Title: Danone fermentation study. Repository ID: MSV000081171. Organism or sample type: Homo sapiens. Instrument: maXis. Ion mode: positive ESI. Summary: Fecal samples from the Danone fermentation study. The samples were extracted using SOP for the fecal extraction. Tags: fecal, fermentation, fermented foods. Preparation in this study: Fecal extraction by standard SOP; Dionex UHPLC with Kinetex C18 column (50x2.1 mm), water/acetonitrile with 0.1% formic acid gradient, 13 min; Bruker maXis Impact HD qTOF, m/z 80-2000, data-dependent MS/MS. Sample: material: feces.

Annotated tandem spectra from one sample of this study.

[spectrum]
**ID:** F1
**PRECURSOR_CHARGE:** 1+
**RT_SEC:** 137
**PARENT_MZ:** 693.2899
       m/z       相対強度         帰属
   183.080         12 C13H11O+
   199.076          6 C13H11O2+
   211.076        100 C14H11O2+
   212.078         16
   225.089         12
   233.096          7 C17H13O+
   251.107         16 C17H15O2+
   253.086         27 C16H13O3+
   257.098          9
   269.115         10
   275.107         19 C19H15O2+
   276.107          6
   293.116         35 C19H17O3+
   294.118          6
   311.127         80 C19H19O4+
   312.133         15
   347.149         92 C19H23O6+
   348.152         27
-> The ion is C38H45O12+. Estimated probability 0.93.

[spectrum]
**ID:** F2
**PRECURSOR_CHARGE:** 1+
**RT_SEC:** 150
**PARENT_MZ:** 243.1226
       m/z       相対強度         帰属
   119.084         76   C9H11+
   120.088         20
   133.101         24  C10H13+
   137.097         23  C9H13O+
   145.102          7
   161.095         42 C11H13O+ (loss of CH6O4)
   162.099          8
   165.090         54 C10H13O2+ (loss of C2H6O3)
   166.096         16
   179.107        100 C11H15O2+ (loss of CH2O2 + H2O)
   180.111         19
   183.102          8 C10H15O3+ (loss of C2H4O2)
   189.088         11
   197.118         11 C11H17O3+ (loss of CH2O2)
   207.103         42
   225.112         86 C12H17O4+ (loss of H2O)
   225.147          7
   226.114         12
-> C12H19O5+; most likely C12H18O5 as [M+H]+. No structure assigned. Estimated probability 0.96.
Candidates for C12H18O5 [M+H]+, with the chance of each: 10% O=C(O)CCC12CCCCC1(O)OC(=O)CC2; 9% O=C(O)CCC1(CCC(=O)O)CCCCC1=O; 7% O=C(O)CCCCC1C(=O)CCC1CC(=O)O (in silico); 5% CC1CCC(CC(=O)O)C(CCC(=O)O)C1=O; 4% 3-[3-(2-carboxyethyl)-2-oxocyclohexyl]propanoic acid, O=C(O)CCC1CCCC(CCC(=O)O)C1=O; 65% other

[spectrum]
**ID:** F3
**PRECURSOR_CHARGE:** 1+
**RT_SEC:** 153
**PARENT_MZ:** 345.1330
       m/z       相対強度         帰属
   165.070          7   C13H9+
   183.080          8 C13H11O+
   202.078          6
   207.081          4 C15H11O+
   211.075        100 C14H11O2+
   212.078         13
   223.075          4
   225.091         38 C15H13O2+
   226.092          5
   245.096          9 C18H13O+
   249.092          6 C17H13O2+ (loss of C2H8O4)
   253.087          6 C16H13O3+ (loss of C3H8O3)
   263.107         16 C18H15O2+ (loss of CH6O4)
   273.091          9 C19H13O2+ (loss of H8O4)
   291.100         20 C19H15O3+ (loss of 3 H2O)
   292.104          4
   309.112         33 C19H17O4+ (loss of 2 H2O)
   310.115          7
-> The ion is C19H21O6+. Estimated probability 0.98.

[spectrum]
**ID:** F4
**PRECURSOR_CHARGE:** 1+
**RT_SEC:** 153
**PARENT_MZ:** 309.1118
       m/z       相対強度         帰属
   155.083          6
   165.069          6   C13H9+
   183.080          7 C13H11O+
   202.077          7
   207.080          5 C15H11O+
   211.075        100 C14H11O2+ (loss of C5H6O2)
   212.078         16
   217.102          6 C17H13+ (loss of C2H4O4)
   225.091         24 C15H13O2+ (loss of C4H4O2)
   226.095          5
   245.096         11 C18H13O+ (loss of CH2O2 + H2O)
   249.091          7 C17H13O2+ (loss of C2H4O2)
   263.107         27 C18H15O2+ (loss of CH2O2)
   264.107          6
   273.092          8 C19H13O2+ (loss of 2 H2O)
   291.100         31 C19H15O3+ (loss of H2O)
   292.106          6
   309.111         43 C19H17O4+ (precursor)
-> The ion is C19H17O4+. Estimated probability 1.00. May be an in-source fragment of F3.

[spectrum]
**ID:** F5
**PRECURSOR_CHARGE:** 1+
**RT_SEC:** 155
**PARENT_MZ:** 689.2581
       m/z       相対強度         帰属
   183.080          5 C13H11O+
   211.075        100 C14H11O2+
   212.079         16
   225.091         38 C15H13O2+
   226.094          6
   245.096          7 C18H13O+
   249.090          6 C17H13O2+
   253.086          7 C16H13O3+
   263.107         19 C18H15O2+
   273.091         10 C19H13O2+
   291.102         29 C19H15O3+
   292.105          5
   309.112         74 C19H17O4+
   310.115         15
   327.122         27 C19H19O5+
   328.124          6
   345.133         64 C19H21O6+
   346.136         12
-> The ion is C38H41O12+. Estimated probability 0.95.

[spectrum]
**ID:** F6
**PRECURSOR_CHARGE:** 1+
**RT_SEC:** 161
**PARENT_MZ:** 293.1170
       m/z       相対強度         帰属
   189.070          5   C15H9+
   211.075         29 C14H11O2+ (loss of C5H6O)
   226.079          5
   227.074          5
   228.090          7
   229.101         12 C18H13+ (loss of CH2O2 + H2O)
   237.093          8
   239.084          8 C19H11+ (loss of 3 H2O)
   247.112         11 C18H15O+ (loss of CH2O2)
   249.090          7 C17H13O2+ (loss of C2H4O)
   250.099          8 C17H14O2+•
   257.095         48 C19H13O+ (loss of 2 H2O)
   258.100          9
   263.106         13 C18H15O2+ (loss of CH2O)
   265.121          9 C18H17O2+ (loss of CO)
   275.106         68 C19H15O2+ (loss of H2O)
   276.107         18
   293.118        100 C19H17O3+ (precursor)
-> The ion is C19H17O3+. Estimated probability 1.00.

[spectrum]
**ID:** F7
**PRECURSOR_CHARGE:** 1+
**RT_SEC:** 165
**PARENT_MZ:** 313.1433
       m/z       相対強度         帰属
   149.059         20  C9H9O2+
   211.076         56 C14H11O2+
   219.080         15 C16H11O+ (loss of C3H10O3)
   221.096         12 C16H13O+ (loss of C3H8O3)
   225.091         16 C15H13O2+ (loss of C4H8O2)
   231.117         13 C18H15+ (loss of CH6O4)
   235.074         14 C16H11O2+ (loss of C3H10O2)
   236.083         12 C16H12O2+•
   237.091         61 C16H13O2+ (loss of C3H8O2)
   249.091         31 C17H13O2+ (loss of C2H8O2)
   249.127         17 C18H17O+ (loss of CH2O2 + H2O)
   251.107         26 C17H15O2+ (loss of C2H6O2)
   253.123         13 C17H17O2+ (loss of C2H4O2)
   259.111         33 C19H15O+ (loss of 3 H2O)
   277.122        100 C19H17O2+ (loss of 2 H2O)
   278.125         25
   295.132         42 C19H19O3+ (loss of H2O)
   313.145         33 C19H21O4+ (precursor)
-> The ion is C19H21O4+. Estimated probability 1.00.

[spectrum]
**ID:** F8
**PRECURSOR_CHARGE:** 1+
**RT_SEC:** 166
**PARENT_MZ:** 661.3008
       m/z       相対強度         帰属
   211.075         18 C14H11O2+
   225.091          4
   235.075          4 C16H11O2+
   237.090         19 C16H13O2+
   249.091          9 C17H13O2+
   249.128          4
   251.107          5 C17H15O2+
   253.084          9 C16H13O3+
   253.120          6
   259.112          8 C19H15O+
   277.122         54 C19H17O2+
   278.125         11
   295.133         47 C19H19O3+
   296.136          9
   313.143        100 C19H21O4+
   314.146         22
   331.154         38 C19H23O5+
   332.157          9
-> The ion is C38H45O10+. Estimated probability 0.98.

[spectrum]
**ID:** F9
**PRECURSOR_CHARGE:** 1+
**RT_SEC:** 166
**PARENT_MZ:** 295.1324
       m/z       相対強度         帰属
   107.049         30   C7H7O+
   131.049         31   C9H7O+
   132.056         38  C9H8O+•
   133.065         84   C9H9O+
   165.071         14
   177.091         19 C11H13O2+
   183.081         14
   199.077         43
   211.075        100 C14H11O2+ (loss of C5H8O)
   225.090         15 C15H13O2+ (loss of C4H6O)
   235.077         19
   237.091         59 C16H13O2+ (loss of C3H6O)
   249.089         19
   253.085         46 C16H13O3+ (loss of C3H6)
   259.109         18
   277.121         44 C19H17O2+ (loss of H2O)
   279.137         94
   295.132         65 C19H19O3+ (precursor)
-> C19H19O3+; most likely C19H18O3 as [M+H]+. No structure assigned. Estimated probability 0.96.
Candidates for C19H18O3 [M+H]+, with the chance of each: 7% O=C1C=CCCc2ccc(O)c(c2)-c2cc(ccc2O)CC1; 3% O=C1C=CCCc2ccc(cc2)Oc2cc(ccc2O)CC1 (in silico); 90% other

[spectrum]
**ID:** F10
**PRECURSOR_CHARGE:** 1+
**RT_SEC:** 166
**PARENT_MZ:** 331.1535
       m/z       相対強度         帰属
   149.058         17
   211.075         67 C14H11O2+
   225.090         12 C15H13O2+
   231.116         12  C18H15+
   235.075         15 C16H11O2+ (loss of C3H12O3)
   236.081         14
   237.091         49 C16H13O2+ (loss of C3H10O3)
   249.090         28 C17H13O2+ (loss of C2H10O3)
   249.128         15 C18H17O+ (loss of CH6O4)
   251.105         18 C17H15O2+ (loss of C2H8O3)
   253.086         33 C16H13O3+ (loss of C3H10O2)
   253.123         24 C17H17O2+ (loss of C2H6O3)
   259.112         30 C19H15O+ (loss of H8O4)
   277.122        100 C19H17O2+ (loss of 3 H2O)
   278.125         25
   295.133         60 C19H19O3+ (loss of 2 H2O)
   296.136         13
   313.144         27 C19H21O4+ (loss of H2O)
-> The ion is C19H23O5+. Estimated probability 1.00.

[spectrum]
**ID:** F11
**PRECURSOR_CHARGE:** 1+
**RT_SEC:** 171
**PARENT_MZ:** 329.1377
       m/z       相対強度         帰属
   199.075         46 C13H11O2+
   211.076         17 C14H11O2+
   223.075         61 C15H11O2+
   225.054         29 C14H9O3+
   227.070         63 C14H11O3+
   237.090         17 C16H13O2+ (loss of C3H8O3)
   241.086         95 C15H13O3+ (loss of C4H8O2)
   242.089         16
   255.100         31 C16H15O3+ (loss of C3H6O2)
   267.101         40 C17H15O3+ (loss of C2H6O2)
   277.122         19
   285.109         33
   293.117         41 C19H17O3+ (loss of 2 H2O)
   295.134         17
   311.092         22
   311.127        100 C19H19O4+ (loss of H2O)
   312.130         19
   329.139         65 C19H21O5+ (precursor)
-> The ion is C19H21O5+. Estimated probability 1.00.

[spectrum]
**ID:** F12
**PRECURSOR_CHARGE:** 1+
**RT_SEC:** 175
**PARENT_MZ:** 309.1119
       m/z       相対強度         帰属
   165.070         11   C13H9+
   183.080         11 C13H11O+
   191.085          7  C15H11+
   199.075         24 C13H11O2+
   202.078         10 C16H10+•
   211.075        100 C14H11O2+ (loss of C5H6O2)
   212.079         14
   219.080         13 C16H11O+ (loss of C3H6O3)
   225.091          8 C15H13O2+ (loss of C4H4O2)
   237.090         55 C16H13O2+ (loss of C3H4O2)
   245.097         14 C18H13O+ (loss of CH2O2 + H2O)
   249.090         10 C17H13O2+ (loss of C2H4O2)
   263.107         46 C18H15O2+ (loss of CH2O2)
   275.106          8
   291.101         84 C19H15O3+ (loss of H2O)
   292.105         21
   293.116         18
   309.113         49 C19H17O4+ (precursor)
-> The ion is C19H17O4+. Estimated probability 1.00.
